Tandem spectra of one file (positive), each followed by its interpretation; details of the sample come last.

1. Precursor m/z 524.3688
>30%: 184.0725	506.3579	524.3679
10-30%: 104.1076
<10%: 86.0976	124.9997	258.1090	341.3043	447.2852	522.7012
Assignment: Fragments are those of a lysophosphatidylcholine. Mass fits LPC 18:0, C26H54NO7P, as [M+H]+. tR 2.4 min.

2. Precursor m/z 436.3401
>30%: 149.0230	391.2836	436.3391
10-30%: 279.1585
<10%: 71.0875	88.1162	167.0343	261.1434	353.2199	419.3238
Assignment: Main product ions: 391.2836 C24H39O4+, 149.0230 C8H5O3+. Likely formula C26H42O4 ([M+NH4]+, ion C26H46NO4+). (p = 0.93). tR 3.3 min.

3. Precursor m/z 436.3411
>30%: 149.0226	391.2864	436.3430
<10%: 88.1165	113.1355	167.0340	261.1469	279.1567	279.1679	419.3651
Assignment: Main product ions: 391.2864 C24H39O4+, 167.0340 C8H7O4+, 149.0226 C8H5O3+. Likely formula C26H42O4 ([M+NH4]+, ion C26H46NO4+). (p = 0.94). tR 3.5 min.

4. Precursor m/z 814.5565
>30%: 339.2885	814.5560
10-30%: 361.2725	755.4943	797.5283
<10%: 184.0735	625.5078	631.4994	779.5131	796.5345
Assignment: Likely formula C44H77O10P ([M+NH4]+, ion C44H81NO10P+). (p = 0.94). tR 5.1 min.

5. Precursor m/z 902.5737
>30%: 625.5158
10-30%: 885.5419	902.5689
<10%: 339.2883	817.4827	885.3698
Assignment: [M+NH4]+ of PI 38:5, C47H81O13P (rule-based lipid annotation). tR 5.1 min.

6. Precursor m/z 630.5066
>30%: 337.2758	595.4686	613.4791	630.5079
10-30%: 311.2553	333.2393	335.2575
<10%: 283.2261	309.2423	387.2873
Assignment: Assigned ions: 613.4791 C39H65O5+, 595.4686 C39H63O4+, 335.2575 C21H35O3+. Composition C39H68NO5+; not identified further. (p = 1.00). tR 6.6 min.

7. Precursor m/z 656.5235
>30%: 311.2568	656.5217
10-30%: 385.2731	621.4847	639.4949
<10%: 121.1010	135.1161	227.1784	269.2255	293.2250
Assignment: DG 16:1_22:6, C41H66O5, [M+NH4]+; diacylglycerol by its class-specific fragments. tR 7.0 min.

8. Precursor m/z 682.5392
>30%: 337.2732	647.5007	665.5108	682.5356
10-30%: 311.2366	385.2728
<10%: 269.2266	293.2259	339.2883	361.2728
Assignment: Fragments: 665.5108 C43H69O5+, 647.5007 C43H67O4+, 385.2728 C25H37O3+, 337.2732 C21H37O3+, 311.2366 C22H31O+, 293.2259 C22H29+. Head-group and chain ions give diacylglycerol: DG 18:2_22:6, C43H68O5, [M+NH4]+. tR 7.1 min.

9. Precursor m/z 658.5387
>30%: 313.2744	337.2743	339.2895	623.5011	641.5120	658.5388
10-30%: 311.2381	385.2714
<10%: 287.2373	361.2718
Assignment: DG 38:6, C41H68O5, [M+NH4]+; diacylglycerol by its class-specific fragments. tR 7.3 min.

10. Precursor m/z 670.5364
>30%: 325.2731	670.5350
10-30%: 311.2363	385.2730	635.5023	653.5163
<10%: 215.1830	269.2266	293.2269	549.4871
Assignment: Fragment formulas: 653.5163 C42H69O5+, 635.5023 C42H67O4+, 385.2730 C25H37O3+, 325.2731 C20H37O3+, 311.2363 C22H31O+, 293.2269 C22H29+. Head-group and chain ions give diacylglycerol: DG 17:1_22:6, C42H68O5, [M+NH4]+. tR 7.3 min.

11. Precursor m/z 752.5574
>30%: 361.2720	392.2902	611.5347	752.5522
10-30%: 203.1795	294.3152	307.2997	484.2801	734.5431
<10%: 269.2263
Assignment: Fragments: 484.2801 C25H43NO6P+, 392.2902 C20H43NO4P+, 361.2720 C23H37O3+. C43H78NO7P, seen as [M+H]+: PE O-38:5. tR 7.3 min.

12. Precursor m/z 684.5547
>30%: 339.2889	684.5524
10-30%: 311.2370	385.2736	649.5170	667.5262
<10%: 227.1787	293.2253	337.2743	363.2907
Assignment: DG 18:1_22:6, C43H70O5, [M+NH4]+; diacylglycerol by its class-specific fragments. tR 7.4 min.

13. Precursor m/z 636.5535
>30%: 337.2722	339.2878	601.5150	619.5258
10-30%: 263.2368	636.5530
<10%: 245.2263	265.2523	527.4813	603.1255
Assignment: Assigned ions: 619.5258 C39H71O5+, 339.2878 C21H39O3+, 337.2722 C21H37O3+. DG 18:1_18:2, C39H70O5, [M+NH4]+; diacylglycerol by its class-specific fragments. tR 7.6 min.

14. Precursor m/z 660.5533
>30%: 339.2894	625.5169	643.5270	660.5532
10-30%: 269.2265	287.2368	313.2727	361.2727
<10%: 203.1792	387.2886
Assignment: Peaks explained: 625.5169 C41H69O4+, 339.2894 C21H39O3+. diacylglycerol; DG 38:5; C41H70O5; [M+NH4]+. Sum composition; the individual chains are not resolved. tR 7.6 min.

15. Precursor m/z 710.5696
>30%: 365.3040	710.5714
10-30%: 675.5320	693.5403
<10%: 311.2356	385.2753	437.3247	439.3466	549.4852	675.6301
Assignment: Main product ions: 675.5320 C45H71O4+, 549.4852 C35H65O4+, 385.2753 C25H37O3+, 365.3040 C23H41O3+. Lipid: DG 20:2_22:6 (C45H72O5, [M+NH4]+). tR 7.7 min.

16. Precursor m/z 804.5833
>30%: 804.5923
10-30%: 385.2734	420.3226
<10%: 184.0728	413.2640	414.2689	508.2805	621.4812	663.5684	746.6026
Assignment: Composition C47H83NO7P+; not identified further. Likely class: Glycerophospholipids. (p = 0.95). tR 7.7 min.

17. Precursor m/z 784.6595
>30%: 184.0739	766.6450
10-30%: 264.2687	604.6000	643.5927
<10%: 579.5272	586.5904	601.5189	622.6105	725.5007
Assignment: No confident match or formula. tR 7.9 min.

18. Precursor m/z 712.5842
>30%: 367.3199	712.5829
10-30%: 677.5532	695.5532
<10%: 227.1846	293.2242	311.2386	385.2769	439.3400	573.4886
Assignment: Head-group and chain ions give diacylglycerol: DG 20:1_22:6, C45H74O5, [M+NH4]+. tR 8.0 min.

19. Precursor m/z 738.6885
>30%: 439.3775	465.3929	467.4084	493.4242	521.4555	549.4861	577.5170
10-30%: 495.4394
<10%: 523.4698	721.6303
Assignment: Unknown. tR 9.5 min.

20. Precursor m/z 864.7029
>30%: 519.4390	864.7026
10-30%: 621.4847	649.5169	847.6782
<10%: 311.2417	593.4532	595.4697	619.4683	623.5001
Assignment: [M+NH4]+ of TG 52:8, C55H90O6 (rule-based lipid annotation). Sum composition; the individual chains are not resolved. tR 9.6 min.

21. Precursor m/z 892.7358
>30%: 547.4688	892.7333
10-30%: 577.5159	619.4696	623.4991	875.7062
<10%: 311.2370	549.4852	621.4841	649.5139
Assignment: Level 3: TG 54:8 | C57H94O6 | [M+NH4]+. Sum composition; the individual chains are not resolved. tR 9.9 min.

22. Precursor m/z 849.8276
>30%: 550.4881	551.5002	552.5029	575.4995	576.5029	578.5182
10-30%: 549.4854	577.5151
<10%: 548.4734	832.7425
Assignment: No annotation. tR 10.3 min.

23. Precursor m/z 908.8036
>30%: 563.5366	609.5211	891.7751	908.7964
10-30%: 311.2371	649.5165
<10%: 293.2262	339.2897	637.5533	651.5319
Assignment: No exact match. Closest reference: TG O-56:6 ([M+NH4]+ 910.8222), shifted by -2.0157 (-H2). Likely C59H102O5, observed as [M+NH4]+. Most simply two fewer hydrogens (one more ring or double bond), position undetermined. The link is tentative. tR 10.7 min.

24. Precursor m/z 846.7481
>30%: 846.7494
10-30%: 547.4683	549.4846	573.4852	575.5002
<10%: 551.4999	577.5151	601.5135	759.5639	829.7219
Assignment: Assigned ions: 575.5002 C37H67O4+, 573.4852 C37H65O4+, 549.4846 C35H65O4+. [M+NH4]+ of TG 50:3, C53H96O6 (rule-based lipid annotation). tR 13.4 min.

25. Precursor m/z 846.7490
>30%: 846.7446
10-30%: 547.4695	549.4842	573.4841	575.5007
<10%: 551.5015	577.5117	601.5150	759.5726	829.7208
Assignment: Lipid: TG 50:3 (C53H96O6, [M+NH4]+). tR 15.2 min.

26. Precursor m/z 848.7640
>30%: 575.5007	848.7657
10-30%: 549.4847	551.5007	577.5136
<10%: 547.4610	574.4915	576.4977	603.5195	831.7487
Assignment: triacylglycerol; TG 50:2; C53H98O6; [M+NH4]+. tR 15.3 min.

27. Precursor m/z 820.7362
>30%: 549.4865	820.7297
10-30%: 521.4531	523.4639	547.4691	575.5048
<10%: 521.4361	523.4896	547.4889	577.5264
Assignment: Lipid: TG 48:2 (C51H94O6, [M+NH4]+). tR 18.2 min.

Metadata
Sample origin: Mus musculus
Run details: health: diabetic; genotype: db/db; material: kidney; enos background: +/+
Project: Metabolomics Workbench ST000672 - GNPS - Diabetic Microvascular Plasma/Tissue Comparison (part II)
